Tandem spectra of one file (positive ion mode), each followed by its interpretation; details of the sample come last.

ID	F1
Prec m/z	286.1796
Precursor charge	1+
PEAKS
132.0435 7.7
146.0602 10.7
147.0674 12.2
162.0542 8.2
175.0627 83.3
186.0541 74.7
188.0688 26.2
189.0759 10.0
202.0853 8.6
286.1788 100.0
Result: Ion C18H24NO2+, likely [M+H]+ of C18H23NO2; structure open. Confidence 0.93. RT = 488 s.
Peak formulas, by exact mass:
- 286.1788 C18H24NO2+ precursor
- 202.0853 C12H12NO2+
- 188.0688 C11H10NO2+
- 186.0541 C11H8NO2+
- 175.0627 C10H9NO2+•
- 162.0542 C9H8NO2+
- 147.0674 C9H9NO+•
- 146.0602 C9H8NO+
- 132.0435 C8H6NO+
Candidates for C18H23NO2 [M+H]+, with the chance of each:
- 1-hydroxy-2-(non-1-en-1-yl)quinolin-4-one, CCCCCCCC=Cc1cc(=O)c2ccccc2n1O 0.30
- CCCCCCCC=Cc1[nH]c2ccccc2c(=O)c1O (in silico) 0.12
- something else 0.58

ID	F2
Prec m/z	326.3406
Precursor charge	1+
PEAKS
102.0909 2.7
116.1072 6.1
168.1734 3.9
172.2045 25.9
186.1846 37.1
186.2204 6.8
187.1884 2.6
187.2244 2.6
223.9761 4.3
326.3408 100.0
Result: Ion C21H44NO+, likely [M+H]+ of C21H43NO; structure open. Likely class: Fatty Acyls. Confidence 0.93. RT = 601 s.
Peak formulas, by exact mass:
- 326.3408 C21H44NO+ precursor
- 186.2204 C12H28N+
- 186.1846 C11H24NO+
- 172.2045 C11H26N+
- 168.1734 C11H22N+
- 116.1072 C6H14NO+
- 102.0909 C5H12NO+
Candidates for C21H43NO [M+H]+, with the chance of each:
- N-decyl-N-methyldecanamide, CCCCCCCCCCN(C)C(=O)CCCCCCCCC 0.49
- N-decylundecanamide, CCCCCCCCCCNC(=O)CCCCCCCCCC 0.19
- something else 0.32

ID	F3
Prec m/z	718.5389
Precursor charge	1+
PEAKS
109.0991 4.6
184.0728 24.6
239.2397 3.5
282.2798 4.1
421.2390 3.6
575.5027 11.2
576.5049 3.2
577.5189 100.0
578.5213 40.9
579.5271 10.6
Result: Composition C39H77NO8P+; not identified further. Likely class: Glycerophospholipids. Confidence 0.99. RT = 524 s.
Peak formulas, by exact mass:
- 577.5189 C37H69O4+
- 575.5027 C37H67O4+
- 282.2798 C18H36NO+
- 184.0728 C5H15NO4P+

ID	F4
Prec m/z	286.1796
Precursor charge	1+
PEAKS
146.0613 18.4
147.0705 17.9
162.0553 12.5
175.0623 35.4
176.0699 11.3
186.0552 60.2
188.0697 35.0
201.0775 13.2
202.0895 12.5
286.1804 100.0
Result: Ion C18H24NO2+, likely [M+H]+ of C18H23NO2; structure open. Confidence 0.92. RT = 575 s.
Peak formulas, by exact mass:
- 286.1804 C18H24NO2+ precursor
- 201.0775 C12H11NO2+•
- 188.0697 C11H10NO2+
- 186.0552 C11H8NO2+
- 176.0699 C10H10NO2+
- 175.0623 C10H9NO2+•
- 162.0553 C9H8NO2+
Candidates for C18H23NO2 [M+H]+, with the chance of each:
- 1-hydroxy-2-(non-1-en-1-yl)quinolin-4-one, CCCCCCCC=Cc1cc(=O)c2ccccc2n1O 0.30
- CCCCCCCC=Cc1[nH]c2ccccc2c(=O)c1O (in silico) 0.12
- something else 0.58

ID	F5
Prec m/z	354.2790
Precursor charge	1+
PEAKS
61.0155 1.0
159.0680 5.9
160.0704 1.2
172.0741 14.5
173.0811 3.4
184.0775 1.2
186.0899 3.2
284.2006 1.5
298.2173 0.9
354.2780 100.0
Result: Ion C24H36NO+, likely [M+H]+ of C24H35NO; structure open. Confidence 0.95. RT = 498 s.
Peak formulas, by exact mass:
- 354.2780 C24H36NO+ precursor
- 298.2173 C20H28NO+
- 284.2006 C19H26NO+
- 186.0899 C12H12NO+
- 172.0741 C11H10NO+
- 159.0680 C10H9NO+•
Candidates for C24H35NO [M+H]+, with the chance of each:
- CCCCCCCCC=CCCCCCc1cc(=O)c2ccccc2[nH]1 (in silico) 0.12
- something else 0.88

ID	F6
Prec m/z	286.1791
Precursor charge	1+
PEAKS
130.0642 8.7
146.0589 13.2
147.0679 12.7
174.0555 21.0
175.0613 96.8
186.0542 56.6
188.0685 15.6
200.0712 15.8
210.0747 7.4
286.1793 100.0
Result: Ion C18H24NO2+, likely [M+H]+ of C18H23NO2; structure open. Likely class: Quinolines and derivatives. Confidence 0.93. RT = 635 s.
Peak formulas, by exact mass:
- 286.1793 C18H24NO2+ precursor
- 200.0712 C12H10NO2+
- 186.0542 C11H8NO2+
- 175.0613 C10H9NO2+•
- 174.0555 C10H8NO2+
- 147.0679 C9H9NO+•
- 146.0589 C9H8NO+
- 130.0642 C9H8N+
Candidates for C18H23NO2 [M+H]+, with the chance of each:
- 1-hydroxy-2-(non-1-en-1-yl)quinolin-4-one, CCCCCCCC=Cc1cc(=O)c2ccccc2n1O 0.29
- CCCCCCCC=Cc1[nH]c2ccccc2c(=O)c1O (in silico) 0.11
- something else 0.60

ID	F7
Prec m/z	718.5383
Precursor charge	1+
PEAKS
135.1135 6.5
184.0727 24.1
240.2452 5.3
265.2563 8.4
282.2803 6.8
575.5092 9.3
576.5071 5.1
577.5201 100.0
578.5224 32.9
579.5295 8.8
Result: Composition C39H77NO8P+; not identified further. Likely class: Glycerophospholipids. Confidence 1.00. RT = 517 s.
Peak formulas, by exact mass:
- 579.5295 C37H71O4+
- 577.5201 C37H69O4+
- 576.5071 C33H71NO4P+
- 282.2803 C18H36NO+
- 184.0727 C5H15NO4P+

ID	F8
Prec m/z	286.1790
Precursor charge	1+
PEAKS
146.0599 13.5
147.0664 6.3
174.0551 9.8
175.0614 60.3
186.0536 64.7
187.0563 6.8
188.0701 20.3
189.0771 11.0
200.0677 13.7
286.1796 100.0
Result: Ion C18H24NO2+, likely [M+H]+ of C18H23NO2; structure open. Likely class: Quinolines and derivatives. Confidence 0.93. RT = 617 s.
Peak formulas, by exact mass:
- 286.1796 C18H24NO2+ precursor
- 189.0771 C11H11NO2+•
- 188.0701 C11H10NO2+
- 186.0536 C11H8NO2+
- 175.0614 C10H9NO2+•
- 174.0551 C10H8NO2+
- 146.0599 C9H8NO+
Candidates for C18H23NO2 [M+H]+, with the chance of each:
- 1-hydroxy-2-(non-1-en-1-yl)quinolin-4-one, CCCCCCCC=Cc1cc(=O)c2ccccc2n1O 0.24
- CCCCCCCC=Cc1[nH]c2ccccc2c(=O)c1O (in silico) 0.12
- something else 0.64

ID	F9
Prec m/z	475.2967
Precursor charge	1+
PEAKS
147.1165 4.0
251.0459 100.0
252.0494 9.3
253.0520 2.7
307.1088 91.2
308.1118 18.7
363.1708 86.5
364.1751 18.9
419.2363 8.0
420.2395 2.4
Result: Ion C28H44O4P+, likely [M+H]+ of C28H43O4P; structure open. Likely class: Organic phosphoric acids and derivatives. Confidence 0.90. RT = 611 s.
Peak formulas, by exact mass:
- 419.2363 C24H36O4P+
- 363.1708 C20H28O4P+
- 307.1088 C16H20O4P+
- 251.0459 C12H12O4P+
Candidates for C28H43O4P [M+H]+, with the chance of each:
- bis(2,4-ditert-butylphenyl) hydrogen phosphate, CC(C)(C)c1ccc(OP(=O)(O)Oc2ccc(C(C)(C)C)cc2C(C)(C)C)c(C(C)(C)C)c1 0.30
- bis(2,6-ditert-butylphenyl) hydrogen phosphate, CC(C)(C)c1cccc(C(C)(C)C)c1OP(=O)(O)Oc1c(C(C)(C)C)cccc1C(C)(C)C 0.07
- CC(C)(C)CC(C)(C)c1ccc(OP(=O)(O)Oc2ccc(C(C)(C)CC(C)(C)C)cc2)cc1 0.04
- bis(3,5-ditert-butylphenyl) hydrogen phosphate, CC(C)(C)c1cc(OP(=O)(O)Oc2cc(C(C)(C)C)cc(C(C)(C)C)c2)cc(C(C)(C)C)c1 0.03
- something else 0.56

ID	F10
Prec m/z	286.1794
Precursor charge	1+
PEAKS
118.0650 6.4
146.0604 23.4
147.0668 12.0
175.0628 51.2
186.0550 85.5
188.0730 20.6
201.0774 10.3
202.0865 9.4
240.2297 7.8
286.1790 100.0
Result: Ion C18H24NO2+, likely [M+H]+ of C18H23NO2; structure open. Likely class: Quinolines and derivatives. Confidence 0.95. RT = 634 s.
Peak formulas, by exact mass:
- 286.1790 C18H24NO2+ precursor
- 202.0865 C12H12NO2+
- 201.0774 C12H11NO2+•
- 186.0550 C11H8NO2+
- 175.0628 C10H9NO2+•
- 147.0668 C9H9NO+•
- 146.0604 C9H8NO+
- 118.0650 C8H8N+
Candidates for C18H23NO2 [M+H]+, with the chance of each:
- 1-hydroxy-2-(non-1-en-1-yl)quinolin-4-one, CCCCCCCC=Cc1cc(=O)c2ccccc2n1O 0.30
- CCCCCCCC=Cc1[nH]c2ccccc2c(=O)c1O (in silico) 0.12
- something else 0.58

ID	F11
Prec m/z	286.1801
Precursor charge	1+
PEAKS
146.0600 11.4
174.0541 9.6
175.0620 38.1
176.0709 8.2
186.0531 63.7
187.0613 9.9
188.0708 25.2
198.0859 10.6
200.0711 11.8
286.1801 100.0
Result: Ion C18H24NO2+, likely [M+H]+ of C18H23NO2; structure open. Likely class: Quinolines and derivatives. Confidence 0.93. RT = 529 s.
Peak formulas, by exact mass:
- 286.1801 C18H24NO2+ precursor
- 200.0711 C12H10NO2+
- 188.0708 C11H10NO2+
- 187.0613 C11H9NO2+•
- 186.0531 C11H8NO2+
- 176.0709 C10H10NO2+
- 175.0620 C10H9NO2+•
- 174.0541 C10H8NO2+
- 146.0600 C9H8NO+
Candidates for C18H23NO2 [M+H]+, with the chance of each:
- 1-hydroxy-2-(non-1-en-1-yl)quinolin-4-one, CCCCCCCC=Cc1cc(=O)c2ccccc2n1O 0.30
- CCCCCCCC=Cc1[nH]c2ccccc2c(=O)c1O (in silico) 0.12
- something else 0.58

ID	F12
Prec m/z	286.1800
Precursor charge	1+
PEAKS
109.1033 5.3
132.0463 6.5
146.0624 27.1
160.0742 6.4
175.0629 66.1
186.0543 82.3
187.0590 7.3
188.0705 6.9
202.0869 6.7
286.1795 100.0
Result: Ion C18H24NO2+, likely [M+H]+ of C18H23NO2; structure open. Likely class: Quinolines and derivatives. Confidence 0.91. RT = 531 s.
Peak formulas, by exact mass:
- 286.1795 C18H24NO2+ precursor
- 202.0869 C12H12NO2+
- 188.0705 C11H10NO2+
- 186.0543 C11H8NO2+
- 175.0629 C10H9NO2+•
- 160.0742 C10H10NO+
Candidates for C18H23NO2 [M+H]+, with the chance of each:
- 1-hydroxy-2-(non-1-en-1-yl)quinolin-4-one, CCCCCCCC=Cc1cc(=O)c2ccccc2n1O 0.16
- CCCCCCCC=Cc1[nH]c2ccccc2c(=O)c1O (in silico) 0.05
- something else 0.79

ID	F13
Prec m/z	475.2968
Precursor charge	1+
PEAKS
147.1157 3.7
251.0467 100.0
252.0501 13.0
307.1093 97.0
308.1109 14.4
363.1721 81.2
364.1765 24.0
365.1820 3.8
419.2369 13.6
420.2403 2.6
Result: Ion C28H44O4P+, likely [M+H]+ of C28H43O4P; structure open. Likely class: Organic phosphoric acids and derivatives. Confidence 0.90. RT = 609 s.
Peak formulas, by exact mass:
- 363.1721 C20H28O4P+
- 307.1093 C16H20O4P+
Candidates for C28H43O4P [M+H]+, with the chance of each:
- bis(2,4-ditert-butylphenyl) hydrogen phosphate, CC(C)(C)c1ccc(OP(=O)(O)Oc2ccc(C(C)(C)C)cc2C(C)(C)C)c(C(C)(C)C)c1 0.30
- bis(2,6-ditert-butylphenyl) hydrogen phosphate, CC(C)(C)c1cccc(C(C)(C)C)c1OP(=O)(O)Oc1c(C(C)(C)C)cccc1C(C)(C)C 0.07
- CC(C)(C)CC(C)(C)c1ccc(OP(=O)(O)Oc2ccc(C(C)(C)CC(C)(C)C)cc2)cc1 0.04
- bis(3,5-ditert-butylphenyl) hydrogen phosphate, CC(C)(C)c1cc(OP(=O)(O)Oc2cc(C(C)(C)C)cc(C(C)(C)C)c2)cc(C(C)(C)C)c1 0.03
- something else 0.56

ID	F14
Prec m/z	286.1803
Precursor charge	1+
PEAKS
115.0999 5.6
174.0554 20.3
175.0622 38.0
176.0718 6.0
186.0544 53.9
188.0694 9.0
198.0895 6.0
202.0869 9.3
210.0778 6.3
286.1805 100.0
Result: Ion C18H24NO2+, likely [M+H]+ of C18H23NO2; structure open. Likely class: Quinolines and derivatives. Confidence 0.92. RT = 655 s.
Peak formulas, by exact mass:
- 286.1805 C18H24NO2+ precursor
- 202.0869 C12H12NO2+
- 198.0895 C13H12NO+
- 188.0694 C11H10NO2+
- 186.0544 C11H8NO2+
- 175.0622 C10H9NO2+•
- 174.0554 C10H8NO2+
Candidates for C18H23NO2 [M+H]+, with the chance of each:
- 1-hydroxy-2-(non-1-en-1-yl)quinolin-4-one, CCCCCCCC=Cc1cc(=O)c2ccccc2n1O 0.30
- CCCCCCCC=Cc1[nH]c2ccccc2c(=O)c1O (in silico) 0.12
- something else 0.58

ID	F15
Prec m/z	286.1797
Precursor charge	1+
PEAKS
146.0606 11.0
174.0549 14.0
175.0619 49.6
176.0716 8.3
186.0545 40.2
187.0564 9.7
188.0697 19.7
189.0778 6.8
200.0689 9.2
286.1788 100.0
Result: Ion C18H24NO2+, likely [M+H]+ of C18H23NO2; structure open. Confidence 0.94. RT = 587 s.
Peak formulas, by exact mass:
- 286.1788 C18H24NO2+ precursor
- 200.0689 C12H10NO2+
- 189.0778 C11H11NO2+•
- 188.0697 C11H10NO2+
- 186.0545 C11H8NO2+
- 175.0619 C10H9NO2+•
- 174.0549 C10H8NO2+
- 146.0606 C9H8NO+
Candidates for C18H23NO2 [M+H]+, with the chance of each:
- 1-hydroxy-2-(non-1-en-1-yl)quinolin-4-one, CCCCCCCC=Cc1cc(=O)c2ccccc2n1O 0.30
- CCCCCCCC=Cc1[nH]c2ccccc2c(=O)c1O (in silico) 0.12
- something else 0.58

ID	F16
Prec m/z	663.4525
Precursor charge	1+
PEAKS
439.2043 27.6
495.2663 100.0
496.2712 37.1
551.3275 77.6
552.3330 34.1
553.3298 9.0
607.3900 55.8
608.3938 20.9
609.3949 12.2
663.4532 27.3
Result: C42H63O4P, seen as [M+H]+. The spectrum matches Tris(2,4-di-tert-butylphenyl)phosphate, c1(OP(=O)(Oc2ccc(C(C)(C)C)cc2C(C)(C)C)Oc2ccc(C(C)(C)C)cc2C(C)(C)C)ccc(C(C)(C)C)cc1C(C)(C)C (MSI level 2). Belongs to Organic phosphoric acids and derivatives. RT = 721 s.
Peak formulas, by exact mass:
- 663.4532 C42H64O4P+ precursor
- 607.3900 C38H56O4P+
- 551.3275 C34H48O4P+
- 495.2663 C30H40O4P+
- 439.2043 C26H32O4P+

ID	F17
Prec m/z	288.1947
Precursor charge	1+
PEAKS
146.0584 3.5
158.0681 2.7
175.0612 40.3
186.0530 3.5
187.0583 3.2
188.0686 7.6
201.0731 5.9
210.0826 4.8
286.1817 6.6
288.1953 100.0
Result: Composition C18H26NO2+; not identified further. Likely class: Quinolines and derivatives. Confidence 0.96. RT = 623 s.
Peak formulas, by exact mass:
- 288.1953 C18H26NO2+ precursor
- 188.0686 C11H10NO2+
- 175.0612 C10H9NO2+•

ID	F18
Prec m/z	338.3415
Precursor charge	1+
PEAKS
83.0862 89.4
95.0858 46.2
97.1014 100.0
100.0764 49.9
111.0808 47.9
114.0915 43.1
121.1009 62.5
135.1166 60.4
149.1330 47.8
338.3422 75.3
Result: C22H43NO, seen as [M+H]+: FA 22:1 amide. Double-bond position and branching are not determined. RT = 598 s.
Peak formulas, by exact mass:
- 338.3422 C22H44NO+ precursor
- 149.1330 C11H17+
- 135.1166 C10H15+
- 121.1009 C9H13+
- 114.0915 C6H12NO+
- 111.0808 C7H11O+
- 100.0764 C5H10NO+
- 97.1014 C7H13+
- 95.0858 C7H11+
- 83.0862 C6H11+

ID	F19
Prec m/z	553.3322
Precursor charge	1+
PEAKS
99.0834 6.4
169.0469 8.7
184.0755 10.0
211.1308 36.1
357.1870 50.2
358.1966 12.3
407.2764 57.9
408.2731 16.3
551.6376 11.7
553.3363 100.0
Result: Ion C28H50NaO9+, likely [M+Na]+ of C28H50O9; structure open. Likely class: Fatty Acyls. Confidence 0.92. RT = 465 s.
Peak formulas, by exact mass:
- 553.3363 C28H50NaO9+ precursor
- 407.2764 C22H40NaO5+
- 169.0469 C6H10NaO4+
Candidates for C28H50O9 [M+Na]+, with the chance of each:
- CCCCCCC=CCC(CC(=O)OC(CCCCCCC)CC(=O)O)OC1OC(C)C(O)C(O)C1O 0.12
- CCCCCCCC=CC(CC(=O)O)OC(=O)CC(CCCCCCC)OC1OC(C)C(O)C(O)C1O (in silico) 0.11
- something else 0.77

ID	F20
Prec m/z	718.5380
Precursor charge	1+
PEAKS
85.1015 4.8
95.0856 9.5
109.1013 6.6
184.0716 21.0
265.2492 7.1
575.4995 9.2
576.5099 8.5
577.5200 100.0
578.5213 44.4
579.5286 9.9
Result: Composition C39H77NO8P+; not identified further. Likely class: Glycerophospholipids. Confidence 1.00. RT = 526 s.
Peak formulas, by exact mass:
- 577.5200 C37H69O4+
- 576.5099 C33H71NO4P+
- 575.4995 C37H67O4+
- 184.0716 C5H15NO4P+
- 109.1013 C8H13+
- 95.0856 C7H11+
- 85.1015 C6H13+

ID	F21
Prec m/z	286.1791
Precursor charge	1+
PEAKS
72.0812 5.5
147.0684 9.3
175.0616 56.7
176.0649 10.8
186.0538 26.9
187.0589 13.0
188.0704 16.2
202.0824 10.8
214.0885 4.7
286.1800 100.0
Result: Ion C18H24NO2+, likely [M+H]+ of C18H23NO2; structure open. Likely class: Quinolines and derivatives. Confidence 0.92. RT = 577 s.
Peak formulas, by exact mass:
- 286.1800 C18H24NO2+ precursor
- 188.0704 C11H10NO2+
- 186.0538 C11H8NO2+
- 175.0616 C10H9NO2+•
- 147.0684 C9H9NO+•
- 72.0812 C4H10N+
Candidates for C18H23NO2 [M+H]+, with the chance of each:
- 1-hydroxy-2-(non-1-en-1-yl)quinolin-4-one, CCCCCCCC=Cc1cc(=O)c2ccccc2n1O 0.24
- CCCCCCCC=Cc1[nH]c2ccccc2c(=O)c1O (in silico) 0.12
- something else 0.64

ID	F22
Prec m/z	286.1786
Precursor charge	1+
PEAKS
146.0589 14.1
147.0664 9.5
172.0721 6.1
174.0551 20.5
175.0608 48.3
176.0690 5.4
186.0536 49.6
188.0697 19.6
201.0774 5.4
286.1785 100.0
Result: Ion C18H24NO2+, likely [M+H]+ of C18H23NO2; structure open. Confidence 0.94. RT = 594 s.
Peak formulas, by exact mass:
- 286.1785 C18H24NO2+ precursor
- 201.0774 C12H11NO2+•
- 188.0697 C11H10NO2+
- 186.0536 C11H8NO2+
- 176.0690 C10H10NO2+
- 174.0551 C10H8NO2+
- 147.0664 C9H9NO+•
- 146.0589 C9H8NO+
Candidates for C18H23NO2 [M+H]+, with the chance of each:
- 1-hydroxy-2-(non-1-en-1-yl)quinolin-4-one, CCCCCCCC=Cc1cc(=O)c2ccccc2n1O 0.30
- CCCCCCCC=Cc1[nH]c2ccccc2c(=O)c1O (in silico) 0.12
- something else 0.58

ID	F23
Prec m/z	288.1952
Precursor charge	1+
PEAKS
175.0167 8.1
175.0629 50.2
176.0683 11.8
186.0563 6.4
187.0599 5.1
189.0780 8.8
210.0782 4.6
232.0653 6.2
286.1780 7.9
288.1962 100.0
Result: Composition C18H26NO2+; not identified further. Likely class: Quinolines and derivatives. Confidence 1.00. RT = 507 s.
Peak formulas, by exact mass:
- 288.1962 C18H26NO2+ precursor
- 189.0780 C11H11NO2+•
- 175.0629 C10H9NO2+•

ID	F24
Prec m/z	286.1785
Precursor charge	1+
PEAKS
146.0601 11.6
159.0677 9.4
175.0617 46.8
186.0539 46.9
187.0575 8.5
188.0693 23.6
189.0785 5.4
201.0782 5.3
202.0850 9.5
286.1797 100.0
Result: Ion C18H24NO2+, likely [M+H]+ of C18H23NO2; structure open. Likely class: Quinolines and derivatives. Confidence 0.94. RT = 484 s.
Peak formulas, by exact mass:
- 286.1797 C18H24NO2+ precursor
- 202.0850 C12H12NO2+
- 201.0782 C12H11NO2+•
- 189.0785 C11H11NO2+•
- 188.0693 C11H10NO2+
- 186.0539 C11H8NO2+
- 175.0617 C10H9NO2+•
- 159.0677 C10H9NO+•
- 146.0601 C9H8NO+
Candidates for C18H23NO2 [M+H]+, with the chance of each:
- 1-hydroxy-2-(non-1-en-1-yl)quinolin-4-one, CCCCCCCC=Cc1cc(=O)c2ccccc2n1O 0.30
- CCCCCCCC=Cc1[nH]c2ccccc2c(=O)c1O (in silico) 0.12
- something else 0.58

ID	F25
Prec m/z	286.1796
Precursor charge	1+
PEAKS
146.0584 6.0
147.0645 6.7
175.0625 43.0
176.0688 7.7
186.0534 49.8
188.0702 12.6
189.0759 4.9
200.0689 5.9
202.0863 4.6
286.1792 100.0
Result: Ion C18H24NO2+, likely [M+H]+ of C18H23NO2; structure open. Confidence 0.95. RT = 616 s.
Peak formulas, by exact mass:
- 286.1792 C18H24NO2+ precursor
- 202.0863 C12H12NO2+
- 200.0689 C12H10NO2+
- 188.0702 C11H10NO2+
- 186.0534 C11H8NO2+
- 175.0625 C10H9NO2+•
- 146.0584 C9H8NO+
Candidates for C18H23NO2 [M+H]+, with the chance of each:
- 1-hydroxy-2-(non-1-en-1-yl)quinolin-4-one, CCCCCCCC=Cc1cc(=O)c2ccccc2n1O 0.30
- CCCCCCCC=Cc1[nH]c2ccccc2c(=O)c1O (in silico) 0.12
- something else 0.58

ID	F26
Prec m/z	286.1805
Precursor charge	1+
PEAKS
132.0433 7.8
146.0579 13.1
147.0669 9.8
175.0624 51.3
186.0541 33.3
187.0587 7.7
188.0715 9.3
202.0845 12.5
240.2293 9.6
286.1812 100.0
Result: Ion C18H24NO2+, likely [M+H]+ of C18H23NO2; structure open. Likely class: Quinolines and derivatives. Confidence 0.94. RT = 674 s.
Peak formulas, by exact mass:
- 286.1812 C18H24NO2+ precursor
- 202.0845 C12H12NO2+
- 186.0541 C11H8NO2+
- 175.0624 C10H9NO2+•
- 147.0669 C9H9NO+•
- 132.0433 C8H6NO+
Candidates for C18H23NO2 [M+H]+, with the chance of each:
- 1-hydroxy-2-(non-1-en-1-yl)quinolin-4-one, CCCCCCCC=Cc1cc(=O)c2ccccc2n1O 0.30
- CCCCCCCC=Cc1[nH]c2ccccc2c(=O)c1O (in silico) 0.12
- something else 0.58

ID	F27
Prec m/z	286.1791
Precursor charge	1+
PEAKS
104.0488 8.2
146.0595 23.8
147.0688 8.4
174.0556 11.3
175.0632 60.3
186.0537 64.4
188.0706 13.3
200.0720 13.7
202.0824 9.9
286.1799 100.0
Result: Ion C18H24NO2+, likely [M+H]+ of C18H23NO2; structure open. Likely class: Quinolines and derivatives. Confidence 0.92. RT = 591 s.
Peak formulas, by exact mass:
- 286.1799 C18H24NO2+ precursor
- 188.0706 C11H10NO2+
- 186.0537 C11H8NO2+
- 175.0632 C10H9NO2+•
- 174.0556 C10H8NO2+
- 146.0595 C9H8NO+
- 104.0488 C7H6N+
Candidates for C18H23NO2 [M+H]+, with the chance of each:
- 1-hydroxy-2-(non-1-en-1-yl)quinolin-4-one, CCCCCCCC=Cc1cc(=O)c2ccccc2n1O 0.16
- CCCCCCCC=Cc1[nH]c2ccccc2c(=O)c1O (in silico) 0.05
- something else 0.79

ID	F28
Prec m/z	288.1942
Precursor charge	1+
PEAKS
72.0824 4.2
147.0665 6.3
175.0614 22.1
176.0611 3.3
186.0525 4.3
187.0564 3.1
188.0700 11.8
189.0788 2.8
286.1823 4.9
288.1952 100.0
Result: Composition C18H26NO2+; not identified further. Likely class: Quinolines and derivatives. Confidence 0.98. RT = 485 s.
Peak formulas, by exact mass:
- 288.1952 C18H26NO2+ precursor
- 189.0788 C11H11NO2+•
- 188.0700 C11H10NO2+
- 175.0614 C10H9NO2+•
- 147.0665 C9H9NO+•

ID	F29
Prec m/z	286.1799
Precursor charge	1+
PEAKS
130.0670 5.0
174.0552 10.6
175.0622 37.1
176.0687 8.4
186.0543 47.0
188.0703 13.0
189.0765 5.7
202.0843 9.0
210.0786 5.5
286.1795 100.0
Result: Ion C18H24NO2+, likely [M+H]+ of C18H23NO2; structure open. Likely class: Quinolines and derivatives. Confidence 0.94. RT = 619 s.
Peak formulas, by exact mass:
- 286.1795 C18H24NO2+ precursor
- 202.0843 C12H12NO2+
- 188.0703 C11H10NO2+
- 186.0543 C11H8NO2+
- 175.0622 C10H9NO2+•
- 174.0552 C10H8NO2+
Candidates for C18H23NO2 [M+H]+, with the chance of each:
- 1-hydroxy-2-(non-1-en-1-yl)quinolin-4-one, CCCCCCCC=Cc1cc(=O)c2ccccc2n1O 0.30
- CCCCCCCC=Cc1[nH]c2ccccc2c(=O)c1O (in silico) 0.12
- something else 0.58

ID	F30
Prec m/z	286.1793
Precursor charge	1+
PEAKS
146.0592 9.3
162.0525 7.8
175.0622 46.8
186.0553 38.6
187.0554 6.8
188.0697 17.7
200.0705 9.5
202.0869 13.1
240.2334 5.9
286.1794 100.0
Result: Ion C18H24NO2+, likely [M+H]+ of C18H23NO2; structure open. Confidence 0.92. RT = 672 s.
Peak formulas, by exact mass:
- 286.1794 C18H24NO2+ precursor
- 202.0869 C12H12NO2+
- 200.0705 C12H10NO2+
- 188.0697 C11H10NO2+
- 186.0553 C11H8NO2+
- 175.0622 C10H9NO2+•
- 146.0592 C9H8NO+
Candidates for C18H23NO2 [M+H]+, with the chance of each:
- 1-hydroxy-2-(non-1-en-1-yl)quinolin-4-one, CCCCCCCC=Cc1cc(=O)c2ccccc2n1O 0.30
- CCCCCCCC=Cc1[nH]c2ccccc2c(=O)c1O (in silico) 0.12
- something else 0.58

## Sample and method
Organism: Pseudomonas aeruginosa
Acquired on: impact
Run details: medium: SCFM3 artificial sputum medium; strain: PAO1; porcine gastric mucin % w/v: 0.5; time: 72 h; setting: static 24-well plate, 37 C
Project: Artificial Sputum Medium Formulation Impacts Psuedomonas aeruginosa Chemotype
Tags: artificial sputum medium, ASM, Biofilm
Repository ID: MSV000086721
